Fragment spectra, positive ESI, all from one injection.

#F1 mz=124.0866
124.087=100.0 (C6H10N3+ precursor)
42.033=73.4 (C2H4N+ (C4H6N2 lost))
83.060=73.1 (C4H7N2+ (C2H3N lost))
107.058=14.7
66.033=11.4 (C4H4N+ (C2H6N2 lost))
106.064=5.5
83.105=2.5
107.080=1.5
59.057=1.3
79.053=0.9
58.956=0.7
The ion is C6H10N3+. Estimated probability 1.00. Elutes at 14.3 min.

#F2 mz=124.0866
124.087=100.0 (C6H10N3+ precursor)
83.060=79.8 (C4H7N2+ (C2H3N lost))
42.033=39.3 (C2H4N+ (C4H6N2 lost))
66.032=8.4
95.085=7.0
106.064=3.9
107.060=3.2 (C6H7N2+ (NH3 lost))
80.049=2.6
42.005=1.3
83.107=1.2
The ion is C6H10N3+. Estimated probability 1.00. Elutes at 14.3 min.

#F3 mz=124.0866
124.087=100.0 (C6H10N3+ precursor)
83.060=79.0 (C4H7N2+ (C2H3N lost))
42.033=46.8 (C2H4N+ (C4H6N2 lost))
106.064=11.0
107.058=5.7
78.033=5.0 (C5H4N+ (CH6N2 lost))
66.033=3.9 (C4H4N+ (C2H6N2 lost))
82.065=3.0
56.048=3.0
53.037=1.9
83.104=1.2
107.093=1.1
The ion is C6H10N3+. Estimated probability 1.00. Elutes at 14.4 min.

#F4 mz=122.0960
53.038=100.0 (C4H5+ (C4H7N lost))
107.072=81.6 (C7H9N+•)
79.054=69.4 (C6H7+ (C2H5N lost))
92.049=55.9 (C6H6N+ (C2H6 lost))
77.037=52.1 (C6H5+ (C2H7N lost))
41.038=41.8 (C3H5+ (C5H7N lost))
120.080=33.4
106.065=33.2 (C7H8N+ (CH4 lost))
80.049=31.7 (C5H6N+ (C3H6 lost))
51.022=24.8 (C4H3+ (C4H9N lost))
94.063=21.8
65.038=15.1 (C5H5+ (C3H7N lost))
66.046=13.9
92.083=3.2
77.084=1.8
77.111=1.1
The ion is C8H12N+. Likely class: Pyridines and derivatives. Estimated probability 1.00. Elutes at 14.4 min.

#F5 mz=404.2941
264.172=100.0 (C19H22N+ (C9H16O lost))
196.111=50.4 (C14H14N+)
130.064=48.9 (C9H8N+)
262.161=40.0
172.111=39.0 (C12H14N+)
386.285=32.5 (C28H36N+ (H2O lost))
91.051=29.4
55.053=23.2
236.143=19.8 (C17H18N+ (C11H20O lost))
119.085=16.1 (C9H11+)
147.115=14.4
233.121=13.7 (C17H15N+•)
181.088=13.6 (C13H11N+•)
386.856=11.2
359.996=10.5
343.234=10.3
328.207=10.1
177.167=8.9
95.085=8.8 (C7H11+)
264.204=8.1
248.146=7.3
195.104=7.1
316.214=7.0
81.069=7.0 (C6H9+)
237.206=6.8
317.216=6.3
160.119=6.2
234.124=6.2
287.166=5.0
235.134=4.7
386.773=4.5
159.115=4.3
135.114=4.1
260.142=2.8
321.210=2.6
237.223=2.2
Likely formula C28H37NO ([M+H]+, ion C28H38NO+). Estimated probability 0.98. Elutes at 14.4 min.
Chance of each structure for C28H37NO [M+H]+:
  CC1CCC2(C)C(C)CCC(O)C23CCC2=C(C4=CNC5=CC=C=C(C54)C2(C)C)C13 (0.16)
  Dihydrotubingensin A, CC(C)=CCCC12C3=C(CCC1(C)C(C)CCC2O)Cc1[nH]c2ccccc2c1C3 (0.05)
  none of these (0.79)

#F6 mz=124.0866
42.033=100.0 (C2H4N+ (C4H6N2 lost))
83.060=98.7 (C4H7N2+ (C2H3N lost))
124.086=67.2 (C6H10N3+ precursor)
66.033=15.3 (C4H4N+ (C2H6N2 lost))
107.061=14.2 (C6H7N2+ (NH3 lost))
59.058=5.7
43.036=5.3
83.095=2.6
78.034=2.1
42.928=2.0
43.941=1.4
42.059=1.3
The ion is C6H10N3+. Estimated probability 1.00. Elutes at 14.4 min.

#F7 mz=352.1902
216.066=100.0 (C12H10NO3+ (C10H16 lost))
352.190=58.9 (C22H26NO3+ precursor)
230.081=23.0 (C13H12NO3+ (C9H14 lost))
258.112=22.8 (C15H16NO3+ (C7H10 lost))
296.125=19.5
284.126=13.9 (C17H18NO3+ (C5H8 lost))
198.052=13.6
244.100=13.2
81.069=12.2 (C6H9+)
189.125=11.3
242.078=10.5
170.059=10.4 (C11H8NO+ (C11H18O2 lost))
278.116=10.1 (C18H16NO2+ (C4H10O lost))
123.080=9.0 (C8H11O+)
217.069=8.2
335.193=6.5
200.072=5.4
310.141=4.7 (C19H20NO3+ (C3H6 lost))
305.962=4.1
262.122=4.0
57.069=3.6
212.067=2.8
258.145=2.2
217.268=1.9
216.121=1.8
80.945=1.8
224.068=1.0
The ion is C22H26NO3+. Estimated probability 0.99. Elutes at 14.4 min.

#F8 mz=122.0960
122.096=100.0 (C8H12N+ precursor)
107.072=16.0 (C7H9N+•)
53.039=15.7 (C4H5+ (C4H7N lost))
79.053=13.5 (C6H7+ (C2H5N lost))
81.070=8.0 (C6H9+ (C2H3N lost))
77.038=3.9 (C6H5+ (C2H7N lost))
106.065=3.5 (C7H8N+ (CH4 lost))
54.936=2.6
106.137=2.2
103.052=1.9
The ion is C8H12N+. Likely class: Pyridines and derivatives. Estimated probability 1.00. Elutes at 14.4 min.

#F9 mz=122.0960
79.054=100.0 (C6H7+ (C2H5N lost))
106.065=49.8 (C7H8N+ (CH4 lost))
65.038=47.3 (C5H5+ (C3H7N lost))
122.097=44.1 (C8H12N+ precursor)
77.039=39.9 (C6H5+ (C2H7N lost))
78.032=36.9
80.048=35.1 (C5H6N+ (C3H6 lost))
66.046=30.2
51.021=26.3
42.033=16.4 (C2H4N+ (C6H8 lost))
79.087=4.4
91.056=3.4
106.115=1.7
Likely formula C8H11N ([M+H]+, ion C8H12N+). Likely class: Pyridines and derivatives. Estimated probability 0.95. Elutes at 14.4 min.
Chance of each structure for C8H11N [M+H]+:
  2,4,6-Trimethylpyridine, Cc1cc(C)nc(C)c1 (0.28)
  2,3,6-trimethylpyridine, Cc1ccc(C)c(C)n1 (0.06)
  2,3,5-Trimethylpyridine, Cc1cnc(C)c(C)c1 (0.04)
  none of these (0.62)

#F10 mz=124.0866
124.087=100.0 (C6H10N3+ precursor)
42.033=81.5 (C2H4N+ (C4H6N2 lost))
83.060=53.8 (C4H7N2+ (C2H3N lost))
107.060=15.9 (C6H7N2+ (NH3 lost))
96.045=12.1
66.033=6.9 (C4H4N+ (C2H6N2 lost))
81.057=5.2
79.054=3.6
41.929=1.4
57.934=1.3
83.108=1.0
42.065=0.9
107.101=0.9
The ion is C6H10N3+. Estimated probability 1.00. Elutes at 14.5 min.

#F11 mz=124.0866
42.033=100.0 (C2H4N+ (C4H6N2 lost))
66.034=16.1 (C4H4N+ (C2H6N2 lost))
40.018=13.3 (C2H2N+ (C4H8N2 lost))
42.068=2.7
53.037=1.4
Likely formula C6H9N3 ([M+H]+, ion C6H10N3+). Estimated probability 0.93. Elutes at 14.5 min.
Chance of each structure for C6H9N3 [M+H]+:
  2-amino-4,6-dimethylpyrimidine, Cc1cc(C)nc(N)n1 (0.34)
  2,5-dimethylpyrimidin-4-amine, Cc1ncc(C)c(N)n1 (0.07)
  none of these (0.59)

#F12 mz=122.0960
42.033=100.0 (C2H4N+ (C6H8 lost))
79.055=82.9 (C6H7+ (C2H5N lost))
41.037=68.8 (C3H5+ (C5H7N lost))
77.036=59.5
120.080=52.4
53.037=51.3
66.047=44.2
54.031=39.4
104.049=29.8
122.095=29.4 (C8H12N+ precursor)
106.063=23.7
65.038=23.2 (C5H5+ (C3H7N lost))
68.049=21.2 (C4H6N+ (C4H6 lost))
92.050=17.9 (C6H6N+ (C2H6 lost))
79.099=5.5
42.058=4.3
54.061=1.4
120.134=1.2
65.069=1.2
The ion is C8H12N+. Likely class: Pyridines and derivatives. Estimated probability 1.00. Elutes at 14.5 min.

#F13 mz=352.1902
216.065=100.0 (C12H10NO3+ (C10H16 lost))
352.192=52.1 (C22H26NO3+ precursor)
270.113=41.8 (C16H16NO3+ (C6H10 lost))
230.079=19.8 (C13H12NO3+ (C9H14 lost))
280.132=18.7 (C18H18NO2+ (C4H8O lost))
240.101=15.4 (C15H14NO2+ (C7H12O lost))
244.096=14.2 (C14H14NO3+ (C8H12 lost))
93.070=12.8 (C7H9+)
90.975=10.3
241.097=10.0
188.071=8.0
67.052=6.2
200.071=4.6 (C12H10NO2+ (C10H16O lost))
239.095=4.2
254.080=3.9
216.115=3.6
227.092=3.4
199.063=3.4
149.137=2.7
119.083=2.4
335.193=2.0
306.146=1.9
216.176=1.9
216.134=1.3
270.192=1.1
Tentative composition C22H26NO3+. Estimated probability 0.70. Elutes at 14.5 min.

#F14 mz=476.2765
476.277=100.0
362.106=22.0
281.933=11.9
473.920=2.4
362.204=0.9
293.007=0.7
Unknown. Elutes at 14.5 min.

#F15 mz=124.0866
83.060=100.0 (C4H7N2+ (C2H3N lost))
124.087=98.1 (C6H10N3+ precursor)
42.033=68.8 (C2H4N+ (C4H6N2 lost))
107.060=23.4 (C6H7N2+ (NH3 lost))
122.059=3.5
42.060=2.5
55.046=2.2
83.108=1.3
42.012=1.3
83.957=1.2
The ion is C6H10N3+. Estimated probability 1.00. Elutes at 14.5 min.

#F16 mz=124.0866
42.033=100.0 (C2H4N+ (C4H6N2 lost))
66.034=12.5 (C4H4N+ (C2H6N2 lost))
84.063=11.7
77.040=4.3
108.081=3.8
42.062=2.1
Likely formula C6H9N3 ([M+H]+, ion C6H10N3+). Estimated probability 0.96. Elutes at 14.5 min.
Chance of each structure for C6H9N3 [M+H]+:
  2-amino-4,6-dimethylpyrimidine, Cc1cc(C)nc(N)n1 (0.35)
  2,5-dimethylpyrimidin-4-amine, Cc1ncc(C)c(N)n1 (0.08)
  none of these (0.57)

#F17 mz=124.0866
124.087=100.0 (C6H10N3+ precursor)
42.033=53.7 (C2H4N+ (C4H6N2 lost))
83.060=53.5 (C4H7N2+ (C2H3N lost))
66.034=15.4 (C4H4N+ (C2H6N2 lost))
107.070=10.6
96.045=5.6
79.053=4.8
58.063=2.4
59.060=2.4 (C2H7N2+ (C4H3N lost))
83.095=2.0
107.092=1.5
108.140=0.7
The ion is C6H10N3+. Estimated probability 1.00. Elutes at 14.5 min.

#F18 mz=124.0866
83.060=100.0 (C4H7N2+ (C2H3N lost))
124.087=97.2 (C6H10N3+ precursor)
42.033=88.8 (C2H4N+ (C4H6N2 lost))
107.060=15.9 (C6H7N2+ (NH3 lost))
66.033=7.6 (C4H4N+ (C2H6N2 lost))
109.087=5.6
43.037=2.3
42.067=1.8
83.095=1.6
84.081=1.3
The ion is C6H10N3+. Estimated probability 1.00. Elutes at 14.6 min.

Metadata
Source: Aspergillus section Flavi
Instrument: Agilent Quadrupole Time-of-Flight LC/MS
This injection: medium: Czapek yeast agar (CYA); time: 7 days; material: agar culture plugs; extract: isopropanol:ethyl acetate (1:3) with 1% formic acid
Title: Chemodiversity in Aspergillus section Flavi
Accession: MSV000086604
